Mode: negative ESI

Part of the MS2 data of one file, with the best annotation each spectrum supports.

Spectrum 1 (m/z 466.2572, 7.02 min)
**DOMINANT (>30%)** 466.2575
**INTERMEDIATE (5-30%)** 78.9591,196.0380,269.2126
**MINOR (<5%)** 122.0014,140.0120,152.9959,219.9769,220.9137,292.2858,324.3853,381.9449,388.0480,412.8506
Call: The ion is C21H41NO8P-. Class: Glycerophospholipids.
Peaks: 466.2575: C21H41NO8P- precursor; 269.2126: C16H29O3-; 196.0380: C5H11NO5P-; 152.9959: C3H6O5P-; 140.0120: C2H7NO4P-; 122.0014: C2H5NO3P-; 78.9591: O3P-

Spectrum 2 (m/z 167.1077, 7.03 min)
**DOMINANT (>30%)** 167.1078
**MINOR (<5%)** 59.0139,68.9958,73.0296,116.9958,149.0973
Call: Likely formula C10H16O2 ([M-H]-, ion C10H15O2-).
Peaks: 167.1078: C10H15O2- precursor; 149.0973: C10H13O-; 73.0296: C3H5O2-; 59.0139: C2H3O2-

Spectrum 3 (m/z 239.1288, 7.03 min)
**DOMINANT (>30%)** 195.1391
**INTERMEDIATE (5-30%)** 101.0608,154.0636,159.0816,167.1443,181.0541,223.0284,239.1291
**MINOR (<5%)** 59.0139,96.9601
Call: Likely formula C13H20O4 ([M-H]-, ion C13H19O4-).
Structure candidates for C13H20O4 [M-H]-, most likely first: 7% CC(C)CC(=O)C1=C(O)C(CC(C)C)OC1=O; 7% CC(C)(C)C(=O)C1(O)OC(=O)C=C1C(C)(C)C (in silico); 86% not listed
Peaks: 239.1291: C13H19O4- precursor; 195.1391: C12H19O2-; 167.1443: C11H19O-; 159.0816: C11H11O-; 154.0636: C8H10O3-•; 101.0608: C5H9O2-; 59.0139: C2H3O2-
